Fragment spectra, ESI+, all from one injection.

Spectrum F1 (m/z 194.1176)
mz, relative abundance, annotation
55.0548, 0.17, C4H7+ (loss of C7H9NO2)
69.0702, 0.09, C5H9+ (loss of C6H7NO2)
81.0701, 0.04, C6H9+ (loss of C5H7NO2)
93.0700, 0.05, C7H9+ (loss of C4H7NO2)
95.0856, 0.04, C7H11+ (loss of C4H5NO2)
96.0809, 0.04, C6H10N+ (loss of C5H6O2)
97.1013, 0.29, C7H13+ (loss of C4H3NO2)
98.0601, 0.18, C5H8NO+ (loss of C6H8O)
105.0699, 0.02, C8H9+ (loss of C3H7NO2)
107.0856, 0.07, C8H11+ (loss of C3H5NO2)
109.0648, 0.05, C7H9O+ (loss of C4H7NO)
110.0602, 0.04, C6H8NO+ (loss of C5H8O)
121.1012, 0.05, 
124.0758, 0.05, C7H10NO+ (loss of C4H6O)
124.1121, 0.36, C8H14N+ (loss of C3H2O2)
135.0441, 0.03, 
135.1169, 0.03, 
138.1277, 0.60, C9H16N+ (loss of C2O2)
148.1118, 0.03, C10H14N+ (loss of CH2O2)
152.1071, 0.28, C9H14NO+ (loss of C2H2O)
166.1228, 0.49, C10H16NO+ (loss of CO)
194.1176, 1.00, C11H16NO2+ precursor
Annotation: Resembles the [M+H-H2O]+ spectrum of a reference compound (CC1(C)C2CCC1(C(=O)O)C(=O)C2, m/z 165.0910); the precursor differs by +CH3N. (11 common, 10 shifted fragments) That gives C11H16NO2+. The formula is firmer than the structure. Elutes at 2.5 min.

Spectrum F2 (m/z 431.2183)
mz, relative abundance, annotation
70.0655, 0.08, C4H8N+
72.0811, 0.95, C4H10N+
84.0809, 0.04, 
86.0966, 0.08, C5H12N+
89.1075, 0.04, 
116.0708, 0.05, C5H10NO2+
123.0441, 0.21, C7H7O2+
126.0913, 0.03, 
137.0597, 0.41, C8H9O2+
165.0547, 0.22, C9H9O3+
179.0705, 0.12, C10H11O3+
235.1453, 0.05, C13H19N2O2+ (loss of C10H12O4)
236.1282, 1.00, C13H18NO3+ (loss of C10H13NO3)
237.1311, 0.05, 
249.1589, 0.05, C14H21N2O2+ (loss of C9H10O4)
250.1437, 0.80, C14H20NO3+ (loss of C9H11NO3)
251.1469, 0.05, 
253.1546, 0.68, C13H21N2O3+ (loss of C10H10O3)
254.1586, 0.03, 
267.1702, 0.62, C14H23N2O3+ (loss of C9H8O3)
268.1732, 0.04, 
431.2182, 0.43, C23H31N2O6+ precursor
Annotation: Likely formula C23H30N2O6 ([M+H]+, ion C23H31N2O6+). Likely class: Phenols. Confidence 0.99. Elutes at 2.6 min.
Candidates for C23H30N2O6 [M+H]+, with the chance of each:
- COc1cc(CCC(=O)NCCCCNC(=O)CCc2ccc(O)c(O)c2)ccc1O (in silico), p=20%
- COc1ccc(CCC(=O)NCCCCNC(=O)CCc2ccc(O)c(O)c2)cc1O (in silico), p=3%
- something else, p=77%

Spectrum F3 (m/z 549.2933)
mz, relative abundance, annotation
70.0655, 0.07, C4H8N+
86.0966, 0.20, C5H12N+
100.0758, 0.29, C5H10NO+
116.0707, 0.65, C5H10NO2+
120.0809, 0.38, C8H10N+
146.0813, 1.00, C6H12NO3+
147.0848, 0.02, 
173.0921, 0.04, C7H13N2O3+
180.1020, 0.07, C10H14NO2+
213.1597, 0.03, 
241.1550, 0.03, 
259.1652, 0.57, C12H23N2O4+
260.1678, 0.02, 
263.1389, 0.59, C14H19N2O3+
264.1424, 0.04, 
285.1320, 0.02, 
286.1366, 0.02, 
287.1115, 0.05, 
287.1598, 0.42, C13H23N2O5+
434.2288, 0.07, C22H32N3O6+ (loss of C5H9NO2)
Annotation: Likely formula C27H40N4O8 ([M+H]+, ion C27H41N4O8+). Likely class: Carboxylic acids and derivatives. Confidence 0.97. Elutes at 2.6 min.

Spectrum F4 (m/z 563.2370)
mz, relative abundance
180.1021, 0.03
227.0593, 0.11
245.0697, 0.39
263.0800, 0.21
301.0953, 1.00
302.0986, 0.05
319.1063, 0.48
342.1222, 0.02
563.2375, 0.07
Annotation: No annotation. Elutes at 2.6 min.

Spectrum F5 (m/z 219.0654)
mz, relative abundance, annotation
115.0543, 0.12, C9H7+ (loss of C3H4O4)
117.0699, 0.05, C9H9+ (loss of C3H2O4)
129.0699, 0.02, 
131.0856, 0.03, 
143.0493, 0.03, 
144.0569, 0.04, 
147.0805, 0.03, 
159.1171, 0.04, 
160.0520, 0.43, C10H8O2+•
173.1321, 0.02, 
175.0754, 1.00, C11H11O2+ (loss of CO2)
176.0787, 0.04, 
191.0697, 0.03, 
201.0542, 0.36, C12H9O3+ (loss of H2O)
201.1267, 0.02, 
219.0656, 0.06, C12H11O4+ precursor
Annotation: Likely formula C12H10O4 ([M+H]+, ion C12H11O4+). Likely class: Naphthalenes. Confidence 0.98. Elutes at 2.7 min.
Candidates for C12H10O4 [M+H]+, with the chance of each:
- COc1cc(C(=O)O)cc2cccc(O)c12, p=9%
- 6-hydroxy-4-methoxynaphthalene-2-carboxylic acid, COc1cc(C(=O)O)cc2ccc(O)cc12, p=3%
- something else, p=88%

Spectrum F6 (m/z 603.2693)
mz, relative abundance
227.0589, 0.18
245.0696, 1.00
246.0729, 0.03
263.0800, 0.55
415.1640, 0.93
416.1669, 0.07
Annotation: Not annotated. Elutes at 2.8 min.

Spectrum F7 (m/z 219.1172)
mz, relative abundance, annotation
71.0495, 0.12, C4H7O+ (loss of C5H12N2OS)
72.0447, 0.08, C3H6NO+ (loss of C6H13NOS)
72.0811, 0.13, C4H10N+ (loss of C5H9NO2S)
78.0374, 0.06, C2H8NS+ (loss of C7H11NO2)
95.0856, 0.02, 
100.0758, 0.09, C5H10NO+ (loss of C4H9NOS)
102.0373, 0.07, C4H8NS+ (loss of C5H11NO2)
114.0373, 0.06, C5H8NS+ (loss of C4H11NO2)
120.0478, 0.03, 
122.0727, 0.05, 
131.0523, 0.03, 
131.0638, 0.05, C5H11N2S+ (loss of C4H8O2)
132.0478, 0.14, C5H10NOS+ (loss of C4H9NO)
142.0864, 1.00, C7H12NO2+ (loss of C2H7NS)
143.0898, 0.02, 
148.0788, 0.03, 
149.0744, 0.27, C5H13N2OS+ (loss of C4H6O)
159.0807, 0.02, 
159.1170, 0.03, 
173.1489, 0.03, 
175.0753, 0.04, 
219.1168, 0.14, C9H19N2O2S+ precursor
Annotation: Likely formula C9H18N2O2S ([M+H]+, ion C9H19N2O2S+). Likely class: Carboxylic acids and derivatives. Confidence 0.97. Elutes at 2.8 min.
Candidates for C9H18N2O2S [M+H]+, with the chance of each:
- CC(C)C(=O)NCCC(=O)NCCS (in silico), p=16%
- N-[3-oxo-3-(2-sulfanylethylamino)propyl]butanamide, CCCC(=O)NCCC(=O)NCCS, p=8%
- something else, p=76%

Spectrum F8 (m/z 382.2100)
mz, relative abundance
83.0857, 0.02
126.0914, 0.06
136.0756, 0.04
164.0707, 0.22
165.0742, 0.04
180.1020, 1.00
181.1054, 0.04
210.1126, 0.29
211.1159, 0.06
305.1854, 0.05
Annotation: Unknown. Elutes at 2.9 min.

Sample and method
Organism or sample type: Homo sapiens
Mass spectrometer: Q Exactive
Study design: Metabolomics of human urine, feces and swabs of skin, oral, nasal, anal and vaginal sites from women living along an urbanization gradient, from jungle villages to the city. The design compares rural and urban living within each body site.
Method: C18 positive ESI, Q Exactive
Clinical group: healthy
Material: feces
Extract: ethanol-water (9:1)
Title: Amerindians UrbanizationGradient
